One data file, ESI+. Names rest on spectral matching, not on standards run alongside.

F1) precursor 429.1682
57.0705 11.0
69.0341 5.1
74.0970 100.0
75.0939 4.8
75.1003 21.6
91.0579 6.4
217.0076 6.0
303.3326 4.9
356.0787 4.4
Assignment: Unassigned. RT 7.7 min.

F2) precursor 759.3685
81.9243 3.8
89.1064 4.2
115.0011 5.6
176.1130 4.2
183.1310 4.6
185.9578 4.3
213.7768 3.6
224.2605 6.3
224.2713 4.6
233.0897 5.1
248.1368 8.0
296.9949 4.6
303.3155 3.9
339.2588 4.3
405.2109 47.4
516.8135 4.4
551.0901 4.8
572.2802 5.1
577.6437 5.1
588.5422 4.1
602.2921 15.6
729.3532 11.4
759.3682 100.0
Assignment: No confident match or formula. RT 7.8 min.

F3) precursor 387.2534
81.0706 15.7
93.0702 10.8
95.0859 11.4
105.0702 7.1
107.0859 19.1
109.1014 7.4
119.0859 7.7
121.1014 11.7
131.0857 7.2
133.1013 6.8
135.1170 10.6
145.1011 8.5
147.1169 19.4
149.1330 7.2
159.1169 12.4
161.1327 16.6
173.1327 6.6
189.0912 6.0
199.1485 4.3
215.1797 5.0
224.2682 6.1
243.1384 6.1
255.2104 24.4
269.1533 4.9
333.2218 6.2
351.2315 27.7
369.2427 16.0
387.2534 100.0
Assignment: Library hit: Bufalin; C24H34O4; [M+H]+; CC12CCC(O)CC1CCC1C2CCC2(C)C(c3ccc(=O)oc3)CCC12O. RT 8.0 min.
Assigned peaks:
  81.0706 C6H9+
  93.0702 C7H9+
  95.0859 C7H11+
  105.0702 C8H9+
  107.0859 C8H11+
  109.1014 C8H13+
  119.0859 C9H11+
  121.1014 C9H13+
  131.0857 C10H11+
  133.1013 C10H13+
  135.1170 C10H15+
  145.1011 C11H13+
  147.1169 C11H15+
  149.1330 C11H17+
  159.1169 C12H15+
  161.1327 C12H17+
  173.1327 C13H17+
  189.0912 C12H13O2+ (loss of C12H22O2)
  199.1485 C15H19+ (loss of C9H16O4)
  215.1797 C16H23+ (loss of C8H12O4)
  243.1384 C16H19O2+ (loss of C8H16O2)
  255.2104 C19H27+ (loss of C5H8O4)
  269.1533 C18H21O2+ (loss of C6H14O2)
  333.2218 C24H29O+ (loss of 3 H2O)
  351.2315 C24H31O2+ (loss of 2 H2O)
  369.2427 C24H33O3+ (loss of H2O)
  387.2534 C24H35O4+ (precursor)

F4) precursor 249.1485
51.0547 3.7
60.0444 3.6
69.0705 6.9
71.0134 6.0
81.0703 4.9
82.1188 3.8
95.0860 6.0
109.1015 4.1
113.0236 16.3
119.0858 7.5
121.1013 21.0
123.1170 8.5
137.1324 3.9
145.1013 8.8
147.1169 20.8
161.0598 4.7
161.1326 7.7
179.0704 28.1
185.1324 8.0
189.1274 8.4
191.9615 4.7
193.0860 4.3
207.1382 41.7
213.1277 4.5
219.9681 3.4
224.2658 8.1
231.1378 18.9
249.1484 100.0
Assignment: The ion is C15H21O3+. RT 8.2 min.
Assigned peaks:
  69.0705 C5H9+ (loss of C10H12O3)
  71.0134 C3H3O2+ (loss of C12H18O)
  81.0703 C6H9+ (loss of C9H12O3)
  95.0860 C7H11+ (loss of C8H10O3)
  109.1015 C8H13+ (loss of C7H8O3)
  113.0236 C5H5O3+ (loss of C10H16)
  119.0858 C9H11+ (loss of C6H10O3)
  121.1013 C9H13+ (loss of C6H8O3)
  123.1170 C9H15+ (loss of C6H6O3)
  137.1324 C10H17+ (loss of C5H4O3)
  145.1013 C11H13+ (loss of C4H8O3)
  147.1169 C11H15+ (loss of C4H6O3)
  161.0598 C10H9O2+ (loss of C5H12O)
  161.1326 C12H17+ (loss of C3H4O3)
  179.0704 C10H11O3+ (loss of C5H10)
  185.1324 C14H17+ (loss of CH2O2 + H2O)
  189.1274 C13H17O+ (loss of C2H4O2)
  193.0860 C11H13O3+ (loss of C4H8)
  207.1382 C13H19O2+ (loss of C2H2O)
  213.1277 C15H17O+ (loss of 2 H2O)
  231.1378 C15H19O2+ (loss of H2O)
  249.1484 C15H21O3+ (precursor)

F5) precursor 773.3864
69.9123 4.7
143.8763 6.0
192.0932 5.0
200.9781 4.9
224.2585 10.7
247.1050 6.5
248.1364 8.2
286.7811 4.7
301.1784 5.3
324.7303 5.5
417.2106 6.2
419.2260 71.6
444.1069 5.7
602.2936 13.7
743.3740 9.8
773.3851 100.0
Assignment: Not annotated. RT 8.3 min.

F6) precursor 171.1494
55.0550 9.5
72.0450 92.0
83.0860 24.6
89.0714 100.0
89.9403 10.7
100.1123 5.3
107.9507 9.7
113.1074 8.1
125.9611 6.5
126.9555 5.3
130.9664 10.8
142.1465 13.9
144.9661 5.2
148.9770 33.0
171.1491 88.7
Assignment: C9H19N2O+; most likely C9H18N2O as [M+H]+. No structure assigned. RT 8.5 min.
Assigned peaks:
  55.0550 C4H7+ (loss of C5H12N2O)
  72.0450 C3H6NO+ (loss of C6H13N)
  83.0860 C6H11+ (loss of C3H8N2O)
  89.0714 C3H9N2O+ (loss of C6H10)
  100.1123 C6H14N+ (loss of C3H5NO)
  113.1074 C6H13N2+ (loss of C3H6O)
  171.1491 C9H19N2O+ (precursor)
Structure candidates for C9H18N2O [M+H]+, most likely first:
  3-Cyclohexyl-1,1-dimethylurea, CN(C)C(=O)NC1CCCCC1 0.37
  something else 0.63

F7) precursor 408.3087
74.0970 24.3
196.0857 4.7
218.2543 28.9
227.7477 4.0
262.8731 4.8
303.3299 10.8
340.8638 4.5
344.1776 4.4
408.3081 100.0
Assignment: No annotation. RT 9.0 min.

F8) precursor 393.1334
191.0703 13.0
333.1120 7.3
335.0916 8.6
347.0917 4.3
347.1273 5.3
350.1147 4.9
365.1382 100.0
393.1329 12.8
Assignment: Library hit: Tephrosin; C23H22O7; [M+H-H2O]+; O1CC2Oc3c(ccc4c3C=CC(C)(C)O4)C(=O)C2(O)c2cc(OC)c(OC)cc21. Ambiguous: Sarcolobine (COc1cc2c(cc1OC)C1(O)C(=O)c3ccc4c(c3OC1CO2)C1C(O4)C1(C)C) fits too. RT 9.1 min.
Assigned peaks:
  191.0703 C11H11O3+
  333.1120 C21H17O4+ (loss of C2H4O2)
  335.0916 C20H15O5+ (loss of C3H6O)
  347.0917 C21H15O5+ (loss of C2H6O)
  347.1273 C22H19O4+ (loss of CH2O2)
  365.1382 C22H21O5+ (loss of CO)
  393.1329 C23H21O6+ (precursor)

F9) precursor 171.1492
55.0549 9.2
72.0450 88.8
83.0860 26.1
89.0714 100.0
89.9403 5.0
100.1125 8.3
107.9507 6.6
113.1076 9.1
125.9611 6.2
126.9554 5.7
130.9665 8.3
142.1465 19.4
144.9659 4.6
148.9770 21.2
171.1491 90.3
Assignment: C9H19N2O+; most likely C9H18N2O as [M+H]+. No structure assigned. RT 9.1 min.
Assigned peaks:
  55.0549 C4H7+ (loss of C5H12N2O)
  72.0450 C3H6NO+ (loss of C6H13N)
  83.0860 C6H11+ (loss of C3H8N2O)
  89.0714 C3H9N2O+ (loss of C6H10)
  100.1125 C6H14N+ (loss of C3H5NO)
  113.1076 C6H13N2+ (loss of C3H6O)
  171.1491 C9H19N2O+ (precursor)
Structure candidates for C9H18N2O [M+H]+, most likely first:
  3-Cyclohexyl-1,1-dimethylurea, CN(C)C(=O)NC1CCCCC1 0.37
  something else 0.63

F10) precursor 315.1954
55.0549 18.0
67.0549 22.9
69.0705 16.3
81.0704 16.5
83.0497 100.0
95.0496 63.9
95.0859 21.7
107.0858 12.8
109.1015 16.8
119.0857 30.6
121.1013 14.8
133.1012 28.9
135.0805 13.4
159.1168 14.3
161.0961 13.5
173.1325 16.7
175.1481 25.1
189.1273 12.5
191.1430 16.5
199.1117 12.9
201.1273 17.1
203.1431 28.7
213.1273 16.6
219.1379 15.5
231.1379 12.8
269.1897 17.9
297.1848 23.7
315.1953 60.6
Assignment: The ion is C20H27O3+. RT 9.2 min.
Assigned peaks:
  55.0549 C4H7+
  67.0549 C5H7+
  69.0705 C5H9+
  81.0704 C6H9+
  83.0497 C5H7O+
  95.0496 C6H7O+
  95.0859 C7H11+
  107.0858 C8H11+
  109.1015 C8H13+
  119.0857 C9H11+ (loss of C11H16O3)
  121.1013 C9H13+ (loss of C11H14O3)
  133.1012 C10H13+ (loss of C10H14O3)
  135.0805 C9H11O+ (loss of C11H16O2)
  159.1168 C12H15+ (loss of C8H12O3)
  161.0961 C11H13O+ (loss of C9H14O2)
  173.1325 C13H17+ (loss of C7H10O3)
  175.1481 C13H19+ (loss of C7H8O3)
  189.1273 C13H17O+ (loss of C7H10O2)
  191.1430 C13H19O+ (loss of C7H8O2)
  199.1117 C14H15O+ (loss of C6H12O2)
  201.1273 C14H17O+ (loss of C6H10O2)
  203.1431 C14H19O+ (loss of C6H8O2)
  213.1273 C15H17O+ (loss of C5H10O2)
  219.1379 C14H19O2+ (loss of C6H8O)
  231.1379 C15H19O2+ (loss of C5H8O)
  269.1897 C19H25O+ (loss of CH2O2)
  297.1848 C20H25O2+ (loss of H2O)
  315.1953 C20H27O3+ (precursor)

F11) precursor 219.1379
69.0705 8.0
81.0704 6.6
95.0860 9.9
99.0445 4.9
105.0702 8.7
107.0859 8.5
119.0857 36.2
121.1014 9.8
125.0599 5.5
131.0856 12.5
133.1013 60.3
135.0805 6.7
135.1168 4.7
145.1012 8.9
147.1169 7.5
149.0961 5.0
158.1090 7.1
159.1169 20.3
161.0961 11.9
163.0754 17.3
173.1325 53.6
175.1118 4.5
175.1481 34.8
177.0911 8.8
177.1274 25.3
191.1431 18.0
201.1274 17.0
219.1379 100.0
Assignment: The ion is C14H19O2+. RT 9.2 min.
Assigned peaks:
  69.0705 C5H9+ (loss of C9H10O2)
  81.0704 C6H9+ (loss of C8H10O2)
  95.0860 C7H11+ (loss of C7H8O2)
  99.0445 C5H7O2+ (loss of C9H12)
  105.0702 C8H9+ (loss of C6H10O2)
  107.0859 C8H11+ (loss of C6H8O2)
  119.0857 C9H11+ (loss of C5H8O2)
  121.1014 C9H13+ (loss of C5H6O2)
  125.0599 C7H9O2+ (loss of C7H10)
  131.0856 C10H11+ (loss of C4H8O2)
  133.1013 C10H13+ (loss of C4H6O2)
  135.0805 C9H11O+ (loss of C5H8O)
  135.1168 C10H15+ (loss of C4H4O2)
  145.1012 C11H13+ (loss of C3H6O2)
  147.1169 C11H15+ (loss of C3H4O2)
  149.0961 C10H13O+ (loss of C4H6O)
  158.1090 C12H14+•
  159.1169 C12H15+ (loss of C2H4O2)
  161.0961 C11H13O+ (loss of C3H6O)
  163.0754 C10H11O2+ (loss of C4H8)
  173.1325 C13H17+ (loss of CH2O2)
  175.1118 C12H15O+ (loss of C2H4O)
  175.1481 C13H19+ (loss of CO2)
  177.0911 C11H13O2+ (loss of C3H6)
  177.1274 C12H17O+ (loss of C2H2O)
  191.1431 C13H19O+ (loss of CO)
  201.1274 C14H17O+ (loss of H2O)
  219.1379 C14H19O2+ (precursor)

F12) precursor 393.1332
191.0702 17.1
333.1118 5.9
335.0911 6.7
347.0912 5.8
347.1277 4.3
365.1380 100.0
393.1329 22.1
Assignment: Neutral formula C23H22O7 ([M+H-H2O]+); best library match Tephrosin, SMILES COc1cc2c(cc1OC)C1(O)C(=O)c3ccc4c(c3OC1CO2)C=CC(C)(C)O4. Ambiguous: Sarcolobine (COc1cc2c(cc1OC)C1(O)C(=O)c3ccc4c(c3OC1CO2)C1C(O4)C1(C)C) fits too. RT 9.3 min.
Assigned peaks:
  191.0702 C11H11O3+
  333.1118 C21H17O4+ (loss of C2H4O2)
  335.0911 C20H15O5+ (loss of C3H6O)
  347.0912 C21H15O5+ (loss of C2H6O)
  347.1277 C22H19O4+ (loss of CH2O2)
  365.1380 C22H21O5+ (loss of CO)
  393.1329 C23H21O6+ (precursor)

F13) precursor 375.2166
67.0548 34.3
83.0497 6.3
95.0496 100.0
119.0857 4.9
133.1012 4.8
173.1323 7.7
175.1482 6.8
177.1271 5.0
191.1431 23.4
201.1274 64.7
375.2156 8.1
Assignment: The ion is C22H31O5+. Likely class: Prenol lipids. RT 9.3 min.
Assigned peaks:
  67.0548 C5H7+
  83.0497 C5H7O+
  95.0496 C6H7O+
  119.0857 C9H11+
  133.1012 C10H13+
  173.1323 C13H17+
  175.1482 C13H19+
  177.1271 C12H17O+ (loss of C10H14O4)
  191.1431 C13H19O+ (loss of C9H12O4)
  201.1274 C14H17O+ (loss of C8H14O4)
  375.2156 C22H31O5+ (precursor)

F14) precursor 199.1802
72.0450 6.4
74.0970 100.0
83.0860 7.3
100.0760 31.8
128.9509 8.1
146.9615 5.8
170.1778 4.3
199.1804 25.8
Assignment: C11H23N2O+; most likely C11H22N2O as [M+H]+. No structure assigned. RT 9.4 min.
Assigned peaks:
  72.0450 C3H6NO+ (loss of C8H17N)
  74.0970 C4H12N+ (loss of C7H11NO)
  83.0860 C6H11+ (loss of C5H12N2O)
  100.0760 C5H10NO+ (loss of C6H13N)
  199.1804 C11H23N2O+ (precursor)
Structure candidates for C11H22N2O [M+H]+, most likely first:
  3-cyclohexyl-1,1-diethylurea, CCN(CC)C(=O)NC1CCCCC1 0.20
  something else 0.80

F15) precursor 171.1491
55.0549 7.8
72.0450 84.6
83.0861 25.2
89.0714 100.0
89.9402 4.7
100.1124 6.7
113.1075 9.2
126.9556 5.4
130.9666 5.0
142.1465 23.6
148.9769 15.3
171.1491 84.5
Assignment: C9H19N2O+; most likely C9H18N2O as [M+H]+. No structure assigned. RT 9.4 min.
Assigned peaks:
  55.0549 C4H7+ (loss of C5H12N2O)
  72.0450 C3H6NO+ (loss of C6H13N)
  83.0861 C6H11+ (loss of C3H8N2O)
  89.0714 C3H9N2O+ (loss of C6H10)
  100.1124 C6H14N+ (loss of C3H5NO)
  113.1075 C6H13N2+ (loss of C3H6O)
  171.1491 C9H19N2O+ (precursor)
Structure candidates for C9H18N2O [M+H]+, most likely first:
  3-Cyclohexyl-1,1-dimethylurea, CN(C)C(=O)NC1CCCCC1 0.28
  something else 0.72

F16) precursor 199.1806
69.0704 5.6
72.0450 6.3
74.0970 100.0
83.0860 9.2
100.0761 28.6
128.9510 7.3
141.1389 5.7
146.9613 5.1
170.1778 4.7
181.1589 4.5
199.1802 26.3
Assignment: C11H23N2O+; most likely C11H22N2O as [M+H]+. No structure assigned. RT 9.5 min.
Assigned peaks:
  69.0704 C5H9+ (loss of C6H14N2O)
  72.0450 C3H6NO+ (loss of C8H17N)
  74.0970 C4H12N+ (loss of C7H11NO)
  83.0860 C6H11+ (loss of C5H12N2O)
  100.0761 C5H10NO+ (loss of C6H13N)
  141.1389 C8H17N2+ (loss of C3H6O)
  199.1802 C11H23N2O+ (precursor)
Structure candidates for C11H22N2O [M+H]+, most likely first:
  3-cyclohexyl-1,1-diethylurea, CCN(CC)C(=O)NC1CCCCC1 0.20
  something else 0.80

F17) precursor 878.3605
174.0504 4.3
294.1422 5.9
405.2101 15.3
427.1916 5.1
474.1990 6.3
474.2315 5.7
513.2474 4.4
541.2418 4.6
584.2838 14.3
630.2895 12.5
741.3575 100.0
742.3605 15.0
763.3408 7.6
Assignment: Unknown. RT 9.6 min.

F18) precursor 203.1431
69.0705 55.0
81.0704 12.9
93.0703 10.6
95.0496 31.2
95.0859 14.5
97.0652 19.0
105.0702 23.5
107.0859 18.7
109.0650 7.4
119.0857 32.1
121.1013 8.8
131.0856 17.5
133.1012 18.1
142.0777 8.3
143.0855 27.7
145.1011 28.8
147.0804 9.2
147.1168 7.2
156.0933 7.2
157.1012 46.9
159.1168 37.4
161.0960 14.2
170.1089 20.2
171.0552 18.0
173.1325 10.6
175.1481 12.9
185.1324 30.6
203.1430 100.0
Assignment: The ion is C14H19O+. RT 9.6 min.
Assigned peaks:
  69.0705 C5H9+ (loss of C9H10O)
  81.0704 C6H9+ (loss of C8H10O)
  93.0703 C7H9+ (loss of C7H10O)
  95.0496 C6H7O+ (loss of C8H12)
  95.0859 C7H11+ (loss of C7H8O)
  97.0652 C6H9O+ (loss of C8H10)
  105.0702 C8H9+ (loss of C6H10O)
  107.0859 C8H11+ (loss of C6H8O)
  109.0650 C7H9O+ (loss of C7H10)
  119.0857 C9H11+ (loss of C5H8O)
  121.1013 C9H13+ (loss of C5H6O)
  131.0856 C10H11+ (loss of C4H8O)
  133.1012 C10H13+ (loss of C4H6O)
  142.0777 C11H10+•
  143.0855 C11H11+ (loss of C3H8O)
  145.1011 C11H13+ (loss of C3H6O)
  147.0804 C10H11O+ (loss of C4H8)
  147.1168 C11H15+ (loss of C3H4O)
  156.0933 C12H12+•
  157.1012 C12H13+ (loss of C2H6O)
  159.1168 C12H15+ (loss of C2H4O)
  161.0960 C11H13O+ (loss of C3H6)
  170.1089 C13H14+•
  173.1325 C13H17+ (loss of CH2O)
  175.1481 C13H19+ (loss of CO)
  185.1324 C14H17+ (loss of H2O)
  203.1430 C14H19O+ (precursor)

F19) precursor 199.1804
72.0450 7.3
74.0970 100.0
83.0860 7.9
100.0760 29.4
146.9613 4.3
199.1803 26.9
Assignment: C11H23N2O+; most likely C11H22N2O as [M+H]+. No structure assigned. Likely class: Organic carbonic acids and derivatives. RT 9.6 min.
Assigned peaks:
  72.0450 C3H6NO+ (loss of C8H17N)
  74.0970 C4H12N+ (loss of C7H11NO)
  83.0860 C6H11+ (loss of C5H12N2O)
  100.0760 C5H10NO+ (loss of C6H13N)
  199.1803 C11H23N2O+ (precursor)
Structure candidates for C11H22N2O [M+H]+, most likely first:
  3-cyclohexyl-1,1-diethylurea, CCN(CC)C(=O)NC1CCCCC1 0.20
  something else 0.80

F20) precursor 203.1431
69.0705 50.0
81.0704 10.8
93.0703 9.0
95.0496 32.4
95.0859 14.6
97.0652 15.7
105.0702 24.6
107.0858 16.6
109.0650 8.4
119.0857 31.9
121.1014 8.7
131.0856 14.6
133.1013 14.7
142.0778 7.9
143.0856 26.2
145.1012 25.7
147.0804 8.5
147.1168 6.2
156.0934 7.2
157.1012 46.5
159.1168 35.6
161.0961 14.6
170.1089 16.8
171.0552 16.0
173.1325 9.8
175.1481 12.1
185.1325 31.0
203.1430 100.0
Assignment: The ion is C14H19O+. RT 9.7 min.
Assigned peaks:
  69.0705 C5H9+ (loss of C9H10O)
  81.0704 C6H9+ (loss of C8H10O)
  93.0703 C7H9+ (loss of C7H10O)
  95.0496 C6H7O+ (loss of C8H12)
  95.0859 C7H11+ (loss of C7H8O)
  97.0652 C6H9O+ (loss of C8H10)
  105.0702 C8H9+ (loss of C6H10O)
  107.0858 C8H11+ (loss of C6H8O)
  109.0650 C7H9O+ (loss of C7H10)
  119.0857 C9H11+ (loss of C5H8O)
  121.1014 C9H13+ (loss of C5H6O)
  131.0856 C10H11+ (loss of C4H8O)
  133.1013 C10H13+ (loss of C4H6O)
  142.0778 C11H10+•
  143.0856 C11H11+ (loss of C3H8O)
  145.1012 C11H13+ (loss of C3H6O)
  147.0804 C10H11O+ (loss of C4H8)
  147.1168 C11H15+ (loss of C3H4O)
  156.0934 C12H12+•
  157.1012 C12H13+ (loss of C2H6O)
  159.1168 C12H15+ (loss of C2H4O)
  161.0961 C11H13O+ (loss of C3H6)
  170.1089 C13H14+•
  173.1325 C13H17+ (loss of CH2O)
  175.1481 C13H19+ (loss of CO)
  185.1325 C14H17+ (loss of H2O)
  203.1430 C14H19O+ (precursor)

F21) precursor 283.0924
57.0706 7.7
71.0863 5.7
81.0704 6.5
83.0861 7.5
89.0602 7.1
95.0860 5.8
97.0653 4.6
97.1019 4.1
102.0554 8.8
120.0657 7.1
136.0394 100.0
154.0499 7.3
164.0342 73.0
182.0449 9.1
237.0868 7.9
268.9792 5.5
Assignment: C12H15N2O6+; most likely C12H14N2O6 as [M+H]+. No structure assigned. RT 9.7 min.
Assigned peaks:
  57.0706 C4H9+
  71.0863 C5H11+
  81.0704 C6H9+
  83.0861 C6H11+
  89.0602 C4H9O2+ (loss of C8H6N2O4)
  95.0860 C7H11+ (loss of C5H4N2O6)
  97.0653 C6H9O+ (loss of C6H6N2O5)
  102.0554 C4H8NO2+ (loss of C8H7NO4)
  120.0657 C4H10NO3+ (loss of C8H5NO3)
  136.0394 C7H6NO2+ (loss of C5H9NO4)
  154.0499 C7H8NO3+ (loss of C5H7NO3)
  164.0342 C8H6NO3+ (loss of C4H9NO3)
  182.0449 C8H8NO4+ (loss of C4H7NO2)
  237.0868 C11H13N2O4+ (loss of CH2O2)
Structure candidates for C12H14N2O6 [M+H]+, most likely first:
  N-(3-formamido-2-hydroxybenzoyl)-l-threonine, CC(O)C(NC(=O)c1cccc(NC=O)c1O)C(=O)O 0.53
  CC(OC(=O)c1cccc(NC=O)c1O)C(N)C(=O)O (in silico) 0.04
  COC(=O)C(CO)NC(=O)c1cccc(NC=O)c1O 0.04
  something else 0.39

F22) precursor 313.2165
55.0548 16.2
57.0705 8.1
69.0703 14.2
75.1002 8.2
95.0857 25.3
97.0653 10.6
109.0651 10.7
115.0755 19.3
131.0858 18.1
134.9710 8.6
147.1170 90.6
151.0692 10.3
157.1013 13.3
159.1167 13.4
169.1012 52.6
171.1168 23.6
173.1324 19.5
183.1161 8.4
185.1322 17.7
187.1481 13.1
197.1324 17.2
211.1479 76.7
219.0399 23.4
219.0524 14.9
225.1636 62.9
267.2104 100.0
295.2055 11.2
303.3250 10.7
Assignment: The ion is C21H29O2+. Likely class: Prenol lipids. RT 9.7 min.
Assigned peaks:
  55.0548 C4H7+
  57.0705 C4H9+
  69.0703 C5H9+
  95.0857 C7H11+
  97.0653 C6H9O+
  109.0651 C7H9O+
  115.0755 C6H11O2+ (loss of C15H18)
  131.0858 C10H11+ (loss of C11H18O2)
  147.1170 C11H15+ (loss of C10H14O2)
  157.1013 C12H13+ (loss of C9H16O2)
  159.1167 C12H15+ (loss of C9H14O2)
  169.1012 C13H13+ (loss of C8H16O2)
  171.1168 C13H15+ (loss of C8H14O2)
  173.1324 C13H17+ (loss of C8H12O2)
  183.1161 C14H15+ (loss of C7H14O2)
  185.1322 C14H17+ (loss of C7H12O2)
  187.1481 C14H19+ (loss of C7H10O2)
  197.1324 C15H17+ (loss of C6H12O2)
  211.1479 C16H19+ (loss of C5H10O2)
  225.1636 C17H21+ (loss of C4H8O2)
  267.2104 C20H27+ (loss of CH2O2)
  295.2055 C21H27O+ (loss of H2O)

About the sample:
MS platform: Q Exactive HF
Preparation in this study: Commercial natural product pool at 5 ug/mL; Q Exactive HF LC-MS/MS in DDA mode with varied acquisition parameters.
This injection: method: DDA, MS2 resolution 30K; material: commercial natural products pool; dose: 5 ug/mL
Data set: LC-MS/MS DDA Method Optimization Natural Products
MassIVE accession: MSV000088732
